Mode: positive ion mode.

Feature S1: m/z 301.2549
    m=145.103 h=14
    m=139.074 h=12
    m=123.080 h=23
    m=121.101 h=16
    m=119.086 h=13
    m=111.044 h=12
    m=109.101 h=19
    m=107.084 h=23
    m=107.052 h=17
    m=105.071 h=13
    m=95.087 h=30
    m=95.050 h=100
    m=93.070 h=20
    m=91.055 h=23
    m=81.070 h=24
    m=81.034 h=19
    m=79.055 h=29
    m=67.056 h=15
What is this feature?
The ion is C21H33O+. Elutes at 7.6 min.
Fragment ions: 79.055 C6H7+ | 81.034 C5H5O+ | 81.070 C6H9+ | 91.055 C7H7+ | 93.070 C7H9+ | 95.050 C6H7O+ | 95.087 C7H11+ | 105.071 C8H9+ | 107.084 C8H11+ | 109.101 C8H13+ | 119.086 C9H11+ | 121.101 C9H13+
Ranked candidates: 2-[(1E,8Z,11Z)-heptadeca-1,8,11-trienyl]furan, CCCCCC=CCC=CCCCCCC=Cc1ccco1 as [M+H]+: 25% | 1,4-Epoxy-16-hydroxyheneicos-1,3,12,14-tetraene, CCCCCC(O)C=CC=CCCCCCCCc1ccco1 as [M+H-H2O]+: 9% | something else: 66%

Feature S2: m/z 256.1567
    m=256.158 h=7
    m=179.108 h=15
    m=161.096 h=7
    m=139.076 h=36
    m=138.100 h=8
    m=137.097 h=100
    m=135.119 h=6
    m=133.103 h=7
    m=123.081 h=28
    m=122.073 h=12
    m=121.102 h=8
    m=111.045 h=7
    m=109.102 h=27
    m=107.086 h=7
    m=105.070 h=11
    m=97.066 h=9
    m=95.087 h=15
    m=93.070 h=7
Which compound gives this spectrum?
The ion is C13H22NO4+. Elutes at 10.0 min.
Fragment ions: 93.070 C7H9+ | 95.087 C7H11+ | 105.070 C8H9+ | 107.086 C8H11+ | 109.102 C8H13+ | 111.045 C6H7O2+ | 121.102 C9H13+ | 133.103 C10H13+ | 137.097 C9H13O+ | 139.076 C8H11O2+ | 161.096 C11H13O+ (loss of C2H9NO3) | 179.108 C11H15O2+ (loss of C2H7NO2)

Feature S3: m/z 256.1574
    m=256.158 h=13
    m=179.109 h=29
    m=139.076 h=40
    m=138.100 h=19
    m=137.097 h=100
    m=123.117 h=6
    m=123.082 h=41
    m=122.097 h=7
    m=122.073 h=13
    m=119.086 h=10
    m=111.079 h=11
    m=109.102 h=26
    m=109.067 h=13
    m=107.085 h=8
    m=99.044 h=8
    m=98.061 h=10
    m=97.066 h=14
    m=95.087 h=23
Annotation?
The ion is C13H22NO4+. Elutes at 11.1 min.
Fragment ions: 95.087 C7H11+ | 97.066 C6H9O+ | 98.061 C5H8NO+ | 99.044 C5H7O2+ | 107.085 C8H11+ | 109.102 C8H13+ | 111.079 C7H11O+ | 119.086 C9H11+ | 122.097 C8H12N+ | 123.117 C9H15+ | 137.097 C9H13O+ | 139.076 C8H11O2+

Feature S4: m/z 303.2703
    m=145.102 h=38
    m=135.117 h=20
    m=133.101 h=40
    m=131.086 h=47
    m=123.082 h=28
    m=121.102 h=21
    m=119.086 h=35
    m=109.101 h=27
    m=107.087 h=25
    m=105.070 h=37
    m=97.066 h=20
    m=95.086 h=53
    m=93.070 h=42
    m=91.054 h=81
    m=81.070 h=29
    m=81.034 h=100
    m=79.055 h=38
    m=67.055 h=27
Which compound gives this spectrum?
The ion is C21H35O+. Elutes at 7.9 min.
Fragment ions: 67.055 C5H7+ | 79.055 C6H7+ | 81.034 C5H5O+ | 81.070 C6H9+ | 91.054 C7H7+ | 93.070 C7H9+ | 95.086 C7H11+ | 97.066 C6H9O+ | 105.070 C8H9+ | 109.101 C8H13+ | 119.086 C9H11+ | 121.102 C9H13+ | 131.086 C10H11+ | 133.101 C10H13+ | 135.117 C10H15+ | 145.102 C11H13+

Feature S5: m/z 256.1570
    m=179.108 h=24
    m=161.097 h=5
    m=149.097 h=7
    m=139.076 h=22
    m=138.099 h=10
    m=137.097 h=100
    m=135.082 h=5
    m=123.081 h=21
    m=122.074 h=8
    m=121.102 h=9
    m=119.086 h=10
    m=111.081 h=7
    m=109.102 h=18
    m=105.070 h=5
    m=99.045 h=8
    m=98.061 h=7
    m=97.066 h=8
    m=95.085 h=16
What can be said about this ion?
The ion is C13H22NO4+. Elutes at 10.6 min.
Fragment ions: 95.085 C7H11+ | 97.066 C6H9O+ | 98.061 C5H8NO+ | 99.045 C5H7O2+ | 105.070 C8H9+ | 109.102 C8H13+ | 111.081 C7H11O+ | 119.086 C9H11+ | 121.102 C9H13+ | 137.097 C9H13O+ | 139.076 C8H11O2+ | 149.097 C10H13O+ | 161.097 C11H13O+ (loss of C2H9NO3) | 179.108 C11H15O2+ (loss of C2H7NO2)

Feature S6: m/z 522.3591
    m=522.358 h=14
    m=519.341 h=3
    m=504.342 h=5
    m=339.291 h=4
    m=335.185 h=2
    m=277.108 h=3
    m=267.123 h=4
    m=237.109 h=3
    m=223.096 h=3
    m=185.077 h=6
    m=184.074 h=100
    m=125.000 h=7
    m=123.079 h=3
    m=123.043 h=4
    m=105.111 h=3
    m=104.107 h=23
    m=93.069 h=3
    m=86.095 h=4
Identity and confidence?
lysophosphatidylcholine; LPC 18:1; C26H52NO7P; [M+H]+. Double-bond position and branching are not determined. Elutes at 6.6 min.
Fragment ions: 104.107 C5H14NO+ | 125.000 C2H6O4P+ | 504.342 C26H51NO6P+ (loss of H2O) | 522.358 precursor

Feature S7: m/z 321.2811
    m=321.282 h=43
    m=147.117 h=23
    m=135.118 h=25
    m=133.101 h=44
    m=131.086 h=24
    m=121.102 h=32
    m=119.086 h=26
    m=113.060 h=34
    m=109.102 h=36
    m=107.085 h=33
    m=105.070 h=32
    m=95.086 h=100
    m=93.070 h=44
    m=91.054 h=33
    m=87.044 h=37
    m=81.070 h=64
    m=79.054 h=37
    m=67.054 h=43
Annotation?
The ion is C21H37O2+. Elutes at 7.3 min.
Fragment ions: 67.054 C5H7+ | 79.054 C6H7+ | 81.070 C6H9+ | 87.044 C4H7O2+ | 91.054 C7H7+ | 93.070 C7H9+ | 95.086 C7H11+ | 105.070 C8H9+ | 107.085 C8H11+ | 109.102 C8H13+ | 113.060 C6H9O2+ | 119.086 C9H11+ | 121.102 C9H13+ | 131.086 C10H11+ | 133.101 C10H13+ | 135.118 C10H15+ | 147.117 C11H15+ | 321.282 precursor

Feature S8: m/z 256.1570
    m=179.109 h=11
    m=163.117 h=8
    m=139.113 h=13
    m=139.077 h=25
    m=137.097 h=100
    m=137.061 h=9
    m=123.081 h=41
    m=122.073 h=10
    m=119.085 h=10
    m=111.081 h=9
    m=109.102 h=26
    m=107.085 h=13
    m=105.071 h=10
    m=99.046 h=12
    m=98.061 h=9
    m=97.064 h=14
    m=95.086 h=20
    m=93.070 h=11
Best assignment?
The ion is C13H22NO4+. Elutes at 8.9 min.
Fragment ions: 93.070 C7H9+ | 95.086 C7H11+ | 97.064 C6H9O+ | 98.061 C5H8NO+ | 107.085 C8H11+ | 109.102 C8H13+ | 111.081 C7H11O+ | 119.085 C9H11+ | 137.061 C8H9O2+ | 137.097 C9H13O+ | 139.077 C8H11O2+

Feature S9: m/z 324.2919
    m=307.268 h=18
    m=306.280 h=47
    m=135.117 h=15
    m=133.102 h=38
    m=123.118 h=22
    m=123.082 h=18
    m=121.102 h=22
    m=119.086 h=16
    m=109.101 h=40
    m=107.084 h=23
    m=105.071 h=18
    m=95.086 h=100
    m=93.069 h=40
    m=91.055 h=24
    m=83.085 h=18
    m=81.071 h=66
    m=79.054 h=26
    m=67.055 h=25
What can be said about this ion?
The ion is C20H38NO2+. Elutes at 7.0 min.
Fragment ions: 67.055 C5H7+ | 79.054 C6H7+ | 81.071 C6H9+ | 83.085 C6H11+ | 91.055 C7H7+ | 93.069 C7H9+ | 95.086 C7H11+ | 105.071 C8H9+ | 109.101 C8H13+ | 119.086 C9H11+ | 121.102 C9H13+ | 123.118 C9H15+ | 133.102 C10H13+ | 135.117 C10H15+ | 306.280 C20H36NO+ (loss of H2O)

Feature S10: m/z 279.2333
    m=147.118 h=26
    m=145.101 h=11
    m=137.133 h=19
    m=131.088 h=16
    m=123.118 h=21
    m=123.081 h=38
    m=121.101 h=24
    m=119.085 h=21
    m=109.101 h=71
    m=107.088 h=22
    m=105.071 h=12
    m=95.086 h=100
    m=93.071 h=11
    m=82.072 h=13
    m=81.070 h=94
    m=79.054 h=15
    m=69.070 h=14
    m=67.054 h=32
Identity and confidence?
[M+H]+ of C18H30O2. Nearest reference: FA 18:3; the fit is partial. (fatty acid). Elutes at 7.4 min.
Fragment ions: 67.054 C5H7+ | 69.070 C5H9+ | 79.054 C6H7+ | 81.070 C6H9+ | 93.071 C7H9+ | 95.086 C7H11+ | 105.071 C8H9+ | 109.101 C8H13+ | 119.085 C9H11+ | 121.101 C9H13+ | 123.118 C9H15+ | 137.133 C10H17+ | 145.101 C11H13+ | 147.118 C11H15+

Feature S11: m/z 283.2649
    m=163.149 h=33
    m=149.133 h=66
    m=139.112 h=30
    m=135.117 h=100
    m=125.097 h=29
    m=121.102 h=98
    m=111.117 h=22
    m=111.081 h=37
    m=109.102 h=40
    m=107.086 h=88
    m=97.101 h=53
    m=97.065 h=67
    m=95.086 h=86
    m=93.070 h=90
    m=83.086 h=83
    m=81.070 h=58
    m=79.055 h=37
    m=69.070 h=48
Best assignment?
The ion is C18H35O2+. Class: Fatty Acyls. Elutes at 7.0 min.
Fragment ions: 69.070 C5H9+ | 79.055 C6H7+ | 81.070 C6H9+ | 83.086 C6H11+ | 93.070 C7H9+ | 95.086 C7H11+ | 97.065 C6H9O+ | 97.101 C7H13+ | 107.086 C8H11+ | 109.102 C8H13+ | 111.081 C7H11O+ | 111.117 C8H15+ | 121.102 C9H13+ | 125.097 C8H13O+ | 135.117 C10H15+ | 139.112 C9H15O+ | 149.133 C11H17+

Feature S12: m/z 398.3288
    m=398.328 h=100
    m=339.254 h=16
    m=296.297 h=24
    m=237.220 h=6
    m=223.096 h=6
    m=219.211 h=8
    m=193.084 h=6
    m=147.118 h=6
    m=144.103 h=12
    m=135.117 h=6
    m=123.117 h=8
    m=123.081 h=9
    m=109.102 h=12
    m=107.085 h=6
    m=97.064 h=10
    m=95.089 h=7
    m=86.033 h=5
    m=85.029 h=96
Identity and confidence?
Fragments are those of a acylcarnitine. Mass fits CAR 16:1, C23H43NO4, as [M+H]+. Elutes at 6.4 min.
Fragment ions: 85.029 C4H5O2+ | 97.064 C6H9O+ | 107.085 C8H11+ | 109.102 C8H13+ | 123.117 C9H15+ | 135.117 C10H15+ | 144.103 C7H14NO2+ | 219.211 C16H27+ | 237.220 C16H29O+ | 296.297 C19H38NO+ | 339.254 C20H35O4+ (loss of C3H9N) | 398.328 precursor

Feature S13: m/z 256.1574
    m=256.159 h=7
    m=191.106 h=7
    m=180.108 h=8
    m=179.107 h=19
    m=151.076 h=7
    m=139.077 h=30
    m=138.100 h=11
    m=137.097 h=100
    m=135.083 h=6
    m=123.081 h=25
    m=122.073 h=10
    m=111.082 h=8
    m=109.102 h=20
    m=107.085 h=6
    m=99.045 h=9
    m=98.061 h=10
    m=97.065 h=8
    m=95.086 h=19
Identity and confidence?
The ion is C13H22NO4+. Elutes at 11.1 min.
Fragment ions: 95.086 C7H11+ | 97.065 C6H9O+ | 98.061 C5H8NO+ | 99.045 C5H7O2+ | 107.085 C8H11+ | 109.102 C8H13+ | 111.082 C7H11O+ | 137.097 C9H13O+ | 151.076 C9H11O2+ | 179.107 C11H15O2+ (loss of C2H7NO2) | 191.106 C12H15O2+ (loss of CH7NO2)

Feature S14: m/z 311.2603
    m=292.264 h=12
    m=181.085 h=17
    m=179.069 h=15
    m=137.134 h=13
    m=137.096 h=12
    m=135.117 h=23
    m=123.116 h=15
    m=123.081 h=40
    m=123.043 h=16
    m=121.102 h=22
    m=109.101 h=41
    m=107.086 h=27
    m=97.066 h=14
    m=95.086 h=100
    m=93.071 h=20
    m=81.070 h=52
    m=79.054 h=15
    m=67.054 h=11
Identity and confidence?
The ion is C19H35O3+. Elutes at 7.0 min.
Fragment ions: 67.054 C5H7+ | 79.054 C6H7+ | 81.070 C6H9+ | 93.071 C7H9+ | 95.086 C7H11+ | 97.066 C6H9O+ | 107.086 C8H11+ | 109.101 C8H13+ | 121.102 C9H13+ | 123.043 C7H7O2+ | 123.116 C9H15+ | 135.117 C10H15+ | 137.096 C9H13O+ | 137.134 C10H17+

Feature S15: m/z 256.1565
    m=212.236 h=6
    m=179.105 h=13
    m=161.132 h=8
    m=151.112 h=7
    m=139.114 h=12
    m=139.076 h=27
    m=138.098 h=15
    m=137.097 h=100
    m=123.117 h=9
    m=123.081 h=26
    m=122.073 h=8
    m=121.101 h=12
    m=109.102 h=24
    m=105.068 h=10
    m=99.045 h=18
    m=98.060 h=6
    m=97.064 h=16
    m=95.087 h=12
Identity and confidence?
The ion is C13H22NO4+. Elutes at 9.3 min.
Fragment ions: 95.087 C7H11+ | 97.064 C6H9O+ | 98.060 C5H8NO+ | 99.045 C5H7O2+ | 109.102 C8H13+ | 121.101 C9H13+ | 123.117 C9H15+ | 137.097 C9H13O+ | 139.076 C8H11O2+ | 151.112 C10H15O+ | 161.132 C12H17+ (loss of CH5NO4)

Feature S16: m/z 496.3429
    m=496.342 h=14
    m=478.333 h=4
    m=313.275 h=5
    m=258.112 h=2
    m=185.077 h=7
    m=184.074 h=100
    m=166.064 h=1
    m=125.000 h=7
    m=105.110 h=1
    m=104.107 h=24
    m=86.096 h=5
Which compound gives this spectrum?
LPC 16:0, C24H50NO7P, [M+H]+; lysophosphatidylcholine by its class-specific fragments. The spectrum gives chain length, not branching or attachment site. Elutes at 6.4 min.
Fragment ions: 86.096 C5H12N+ | 104.107 C5H14NO+ | 125.000 C2H6O4P+ | 184.074 C5H15NO4P+ | 313.275 C19H37O3+ | 496.342 precursor

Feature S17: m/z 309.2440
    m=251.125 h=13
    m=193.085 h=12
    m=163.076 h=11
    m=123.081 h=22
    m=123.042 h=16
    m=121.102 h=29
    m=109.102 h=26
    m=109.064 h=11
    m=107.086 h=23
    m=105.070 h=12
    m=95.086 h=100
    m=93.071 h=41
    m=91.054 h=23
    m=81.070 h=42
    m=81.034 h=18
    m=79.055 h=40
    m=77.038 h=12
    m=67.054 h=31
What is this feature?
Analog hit: FA 18:2 | [M+H]+ | delta +27.9949 | +CO. Ion C19H33O3+, neutral C19H32O3. The link is tentative. Elutes at 6.3 min.
Fragment ions: 67.054 C5H7+ | 79.055 C6H7+ | 81.070 C6H9+ | 91.054 C7H7+ | 93.071 C7H9+ | 95.086 C7H11+ | 105.070 C8H9+ | 107.086 C8H11+ | 109.064 C7H9O+ | 109.102 C8H13+ | 121.102 C9H13+ | 163.076 C10H11O2+

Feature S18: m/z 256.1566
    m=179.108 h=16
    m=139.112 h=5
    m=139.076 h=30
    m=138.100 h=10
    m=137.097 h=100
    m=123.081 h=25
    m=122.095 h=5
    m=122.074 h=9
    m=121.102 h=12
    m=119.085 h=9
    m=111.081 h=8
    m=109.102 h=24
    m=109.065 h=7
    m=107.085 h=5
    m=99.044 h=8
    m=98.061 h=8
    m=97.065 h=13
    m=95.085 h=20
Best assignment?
The ion is C13H22NO4+. Elutes at 10.0 min.
Fragment ions: 95.085 C7H11+ | 97.065 C6H9O+ | 98.061 C5H8NO+ | 99.044 C5H7O2+ | 107.085 C8H11+ | 109.065 C7H9O+ | 109.102 C8H13+ | 111.081 C7H11O+ | 119.085 C9H11+ | 121.102 C9H13+ | 137.097 C9H13O+ | 139.076 C8H11O2+ | 139.112 C9H15O+ | 179.108 C11H15O2+ (loss of C2H7NO2)

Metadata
Sample origin: Homo sapiens
Mass spectrometer: maXis
Preparation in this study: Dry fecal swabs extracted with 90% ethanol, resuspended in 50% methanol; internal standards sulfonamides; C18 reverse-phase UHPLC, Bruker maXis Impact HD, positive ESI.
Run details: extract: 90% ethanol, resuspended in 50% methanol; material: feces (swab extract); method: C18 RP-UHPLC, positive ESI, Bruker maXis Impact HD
Project: feeding study
Tags: human, fecal, swab wash test
Repository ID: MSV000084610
